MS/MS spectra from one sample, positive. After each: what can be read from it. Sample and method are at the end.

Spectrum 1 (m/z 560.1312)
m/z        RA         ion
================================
524.109    1.000      C26H15FN7O5+ (2 H2O lost)
542.120    0.984      C26H17FN7O6+ (H2O lost)
560.130    0.471      C26H19FN7O7+ (precursor)
543.122    0.339
506.098    0.332      C26H13FN7O4+ (3 H2O lost)
525.112    0.301
507.102    0.114
544.125    0.089
526.111    0.065
521.116    0.042      C24H18FN6O7+ (C2HN lost)
Annotation: Precursor ion composition C26H19FN7O7+; no structure assigned. RT 257 s.

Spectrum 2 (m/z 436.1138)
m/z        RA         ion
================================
400.094    1.000      C20H11FN7O2+ (2 H2O lost)
418.104    0.862      C20H13FN7O3+ (H2O lost)
401.095    0.279
399.097    0.250
436.113    0.190      C20H15FN7O4+ (precursor)
419.106    0.164
417.108    0.161
372.094    0.051
402.101    0.041
420.110    0.034
Annotation: Precursor ion composition C20H15FN7O4+; no structure assigned. RT 212 s.

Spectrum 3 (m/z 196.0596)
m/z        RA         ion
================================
136.038    1.000      C7H6NO2+ (C2H4O2 lost)
108.043    0.874      C6H6NO+ (C3H4O3 lost)
178.049    0.252      C9H8NO3+ (H2O lost)
80.049     0.166      C5H6N+
137.041    0.059
109.047    0.048
110.059    0.043      C6H8NO+ (C3H2O3 lost)
Annotation: The ion is C9H10NO4+. RT 92 s.

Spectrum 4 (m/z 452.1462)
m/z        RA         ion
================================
434.135    1.000      C21H17FN7O3+ (H2O lost)
416.120    0.468      C21H16N6O4+•
432.118    0.385
414.109    0.383
452.146    0.367      C21H19FN7O4+ (precursor)
435.137    0.345
281.092    0.195      C14H10FN6+
417.127    0.193
160.038    0.150
178.049    0.142      C6H9FNO4+
433.124    0.138
120.080    0.128      C8H10N+
415.109    0.124
299.097    0.115      C14H13N5O3+•
269.091    0.103
450.127    0.099
300.107    0.086
180.100    0.085      C10H14NO2+
282.097    0.081
267.086    0.054
Annotation: Precursor ion composition C21H19FN7O4+; no structure assigned. RT 196 s.

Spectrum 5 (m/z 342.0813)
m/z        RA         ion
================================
148.038    1.000      C8H6NO2+
166.048    0.658      C8H8NO3+
120.043    0.146      C7H6NO+
292.034    0.052
167.051    0.049
149.042    0.043
180.062    0.035
Annotation: Likely formula C14H15NO9 ([M+H]+, ion C14H16NO9+). RT 176 s.
Possible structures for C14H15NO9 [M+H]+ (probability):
2-Hydroxy-1,4-benzoxazin-3-one glucuronide, O=C(O)C1OC(OC2Oc3ccccc3N=C2O)C(O)C(O)C1O 0.46
none of these 0.54

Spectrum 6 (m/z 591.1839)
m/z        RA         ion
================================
591.182    1.000      C23H25F2N10O7+ (precursor)
379.091    0.607
397.104    0.436
429.130    0.363      C17H15F2N10O2+
421.101    0.337
573.174    0.304      C23H23F2N10O6+ (H2O lost)
411.117    0.293
361.082    0.291
453.128    0.188
403.087    0.169
439.111    0.160
380.097    0.151
430.128    0.149
398.109    0.148
435.117    0.146
541.141    0.144      C22H20FN9O7+•
412.123    0.128
574.170    0.126
559.154    0.119      C22H21F2N10O6+ (CH4O lost)
385.086    0.118
555.162    0.108      C23H21F2N10O5+ (2 H2O lost)
463.108    0.096
355.096    0.091
337.087    0.083
120.079    0.080
523.138    0.078      C22H17F2N10O4+ (CH8O3 lost)
441.128    0.074
362.083    0.071
Annotation: Level 4: C23H24F2N10O7 | [M+H]+. RT 173 s.

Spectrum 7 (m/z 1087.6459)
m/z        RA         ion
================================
490.295    1.000      C24H44NO9+
508.306    0.428      C24H46NO10+
491.299    0.317
544.326    0.305
526.317    0.280
337.252    0.173      C24H33O+
509.309    0.157
545.331    0.113
527.318    0.097
492.300    0.054
338.255    0.040
319.242    0.036
510.312    0.031
Annotation: The ion is C62H91N2O14+. RT 327 s.
Possible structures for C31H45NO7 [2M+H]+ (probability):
CC(CCC(=O)Nc1ccc(O)c(C(=O)O)c1)C1CCC2C3C(O)CC4CC(O)CCC4(C)C3CC(O)C12C (in silico) 0.18
none of these 0.82

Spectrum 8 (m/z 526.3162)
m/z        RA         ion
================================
236.091    1.000      C12H14NO4+
492.310    0.937
490.293    0.916      C31H40NO4+ (2 H2O lost)
337.253    0.797
339.269    0.517
218.080    0.367      C12H12NO3+
319.241    0.348
491.299    0.336
161.132    0.329      C12H17+
227.142    0.328      C16H19O+
135.116    0.327      C10H15+
159.116    0.305      C12H15+
149.132    0.298      C11H17+
201.162    0.296      C15H21+
136.037    0.287      C7H6NO2+
147.115    0.272      C11H15+
321.256    0.269      C24H33+
177.126    0.267      C12H17O+
175.147    0.266      C13H19+
215.179    0.266
213.162    0.250      C16H21+
185.131    0.232      C14H17+
133.100    0.224      C10H13+
338.255    0.218
290.138    0.216      C16H20NO4+
199.147    0.213      C15H19+
154.048    0.210      C7H8NO3+
295.242    0.200
Annotation: The ion is C31H44NO6+. Another ion of the same compound would help confirm this. Co-elutes with scan 7, which gives this ion as a fragment: possibly formed in the source. RT 325 s.

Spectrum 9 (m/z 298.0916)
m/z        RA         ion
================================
164.033    1.000      C8H6NO3+
148.038    0.838      C8H6NO2+
135.030    0.604      C7H5NO2+•
146.023    0.517
166.050    0.418
153.041    0.404      C7H7NO3+•
162.054    0.244      C9H8NO2+
252.086    0.182
120.044    0.168      C7H6NO+
234.075    0.166      C12H12NO4+ (CH2O2 + H2O lost)
180.064    0.154      C9H10NO3+
280.081    0.132      C13H14NO6+ (H2O lost)
270.094    0.094      C12H16NO6+ (CO lost)
216.064    0.090      C12H10NO3+ (CH6O4 lost)
165.038    0.079
154.046    0.062
147.025    0.059
210.037    0.058      C9H8NO5+ (C4H8O2 lost)
262.070    0.049      C13H12NO5+ (2 H2O lost)
136.037    0.049
186.057    0.044
192.030    0.042
174.051    0.042
244.058    0.042      C13H10NO4+ (3 H2O lost)
134.058    0.041      C8H8NO+
149.043    0.040
106.063    0.034
198.054    0.034
Annotation: Likely formula C13H15NO7 ([M+H]+, ion C13H16NO7+). RT 69 s.

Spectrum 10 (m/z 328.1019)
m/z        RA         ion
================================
162.054    1.000      C9H8NO2+
180.064    0.587      C9H10NO3+
135.030    0.138      C7H5NO2+•
134.059    0.115      C8H8NO+
153.041    0.113      C7H7NO3+•
163.056    0.099
106.064    0.043      C7H8N+
148.040    0.039
Annotation: Likely formula C14H17NO8 ([M+H]+, ion C14H18NO8+). RT 178 s.

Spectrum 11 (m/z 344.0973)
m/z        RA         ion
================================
148.038    1.000      C8H6NO2+
166.049    0.804      C8H8NO3+
133.048    0.228      C5H9O4+
201.123    0.194
120.044    0.133      C7H6NO+
141.101    0.133
156.102    0.115
307.075    0.107
186.122    0.092
149.041    0.080
167.052    0.072
86.095     0.071      C5H12N+
325.084    0.062
98.022     0.059
169.097    0.045
183.112    0.042
263.081    0.040
166.079    0.033
Annotation: Likely formula C14H17NO9 ([M+H]+, ion C14H18NO9+). RT 138 s.

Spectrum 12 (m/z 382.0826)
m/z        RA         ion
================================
382.083    1.000      C17H15F3N3O2S+ (precursor)
362.077    0.705
303.109    0.222      C17H14F3N2+ from *c1ccc(-n2nc(C(F)(F)F)cc2-c2ccc(C)cc2)cc1
301.094    0.153
332.076    0.149
302.101    0.138      C17H13F3N2+•
363.079    0.106
282.096    0.077      C14H13F3N2O+•
287.080    0.072
281.087    0.066
334.091    0.055
314.084    0.047
207.102    0.043
283.102    0.041
233.106    0.040
364.073    0.034
342.071    0.029
304.113    0.026
333.081    0.025
275.081    0.024
263.097    0.024
Annotation: Level 2: celecoxib | C17H14F3N3O2S | [M+H]+ | Cc1ccc(-c2cc(C(F)(F)F)nn2-c2ccc(S(N)(=O)=O)cc2)cc1 A positional isomer or stereoisomer could give the same spectrum. RT 362 s.

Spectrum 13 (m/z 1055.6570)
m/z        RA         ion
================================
492.311    1.000      C24H46NO9+
510.321    0.339      C24H48NO10+
493.315    0.328
528.332    0.313
511.325    0.119
529.336    0.111
339.268    0.073
494.317    0.051
Annotation: The ion is C62H91N2O12+. RT 369 s.

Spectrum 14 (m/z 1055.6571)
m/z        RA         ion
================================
492.311    1.000      C24H46NO9+
528.332    0.524
493.315    0.339
510.321    0.288      C24H48NO10+
529.336    0.179
511.325    0.098
339.268    0.090
494.317    0.059
530.338    0.030
Annotation: The ion is C62H91N2O12+. RT 333 s.

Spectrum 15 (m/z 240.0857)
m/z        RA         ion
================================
162.054    1.000      C9H8NO2+ (C2H6O3 lost)
135.030    0.688      C7H5NO2+•
153.041    0.361      C7H7NO3+•
180.064    0.268      C9H10NO3+ (C2H4O2 lost)
134.059    0.251      C8H8NO+
106.063    0.193      C7H8N+
163.057    0.066
107.036    0.051
136.034    0.051
Annotation: Likely formula C11H13NO5 ([M+H]+, ion C11H14NO5+). RT 178 s.

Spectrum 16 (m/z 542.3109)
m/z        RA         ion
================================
335.236    1.000      C21H35OS+
353.247    0.591      C21H37O2S+
162.111    0.289
488.279    0.286      C28H42NO4S+ (3 H2O lost)
336.239    0.281
317.226    0.260      C21H33S+
227.142    0.251
506.291    0.228      C28H44NO5S+ (2 H2O lost)
307.241    0.153
236.091    0.152      C12H14NO4+
354.250    0.150
524.299    0.148
199.147    0.116      C15H19+
489.282    0.112
253.158    0.108
371.258    0.104
209.132    0.102      C16H17+
136.038    0.101
243.137    0.098
507.293    0.097
235.146    0.080      C18H19+
225.163    0.076      C17H21+
380.186    0.075      C20H30NO4S+
185.131    0.075      C14H17+
218.081    0.070
318.229    0.069
197.131    0.068      C15H17+
211.145    0.065
Annotation: Level 3: related to the [M+H]+ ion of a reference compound, CC(CCC(=O)NCCS(=O)(=O)O)C1CCC2C3C(O)CC4CC(=O)CCC4(C)C3CC(O)C12C, with +C2H4 (+28.0313 Da). (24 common, 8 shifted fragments) Ion C28H48NO7S+, neutral C28H47NO7S. The link is tentative. RT 308 s.

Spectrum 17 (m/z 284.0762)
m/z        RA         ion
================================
148.038    1.000      C8H6NO2+
166.049    0.407      C8H8NO3+
120.042    0.190
267.075    0.107
135.030    0.078
149.040    0.064
153.040    0.047
167.052    0.040
194.045    0.038
239.084    0.038
223.087    0.033
Annotation: Likely formula C12H13NO7 ([M+H]+, ion C12H14NO7+). RT 150 s.

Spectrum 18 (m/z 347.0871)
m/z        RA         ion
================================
148.038    1.000      C8H6NO2+
166.049    0.533      C8H8NO3+
120.043    0.117      C7H6NO+
149.042    0.080
167.052    0.078
92.048     0.033
Annotation: Likely formula C16H14N2O7 ([M+H]+, ion C16H15N2O7+). RT 196 s.

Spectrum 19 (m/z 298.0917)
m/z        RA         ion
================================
190.049    1.000      C10H8NO3+
148.038    0.917      C8H6NO2+
160.039    0.845      C9H6NO2+
166.048    0.658      C8H8NO3+
162.053    0.483      C9H8NO2+
262.071    0.441
146.023    0.421
280.081    0.396
146.059    0.365      C9H8NO+
188.034    0.356      C10H6NO3+
208.060    0.288
164.033    0.245      C8H6NO3+
172.037    0.241      C10H6NO2+
202.048    0.240      C11H8NO3+ (C2H8O4 lost)
298.092    0.211      C13H16NO7+ (precursor)
178.049    0.188      C9H8NO3+
136.038    0.187      C7H6NO2+
132.043    0.176      C8H6NO+
134.058    0.164      C8H8NO+
174.055    0.158
120.043    0.154      C7H6NO+
191.053    0.150
152.033    0.136      C7H6NO3+
161.043    0.130
134.023    0.116      C7H4NO2+
135.030    0.116      C7H5NO2+•
216.064    0.111      C12H10NO3+ (CH6O4 lost)
244.060    0.109
Annotation: The ion is C13H16NO7+. RT 22 s.

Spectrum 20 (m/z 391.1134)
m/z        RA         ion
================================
196.059    1.000      C9H10NO4+
178.049    0.857      C9H8NO3+
136.038    0.302      C7H6NO2+
179.052    0.086
197.064    0.083
152.069    0.039
137.040    0.032
Annotation: The ion is C18H19N2O8+. RT 92 s.

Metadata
Sample origin: Homo sapiens
MS platform: impact
This injection: treatment: surgery (ileocolonic resection or colectomy); clinical group: Crohn's disease; material: feces
Data set: SEED Grants - IBD Fecal
Tags: GNPS, IBD, Fecal, Metabolomics
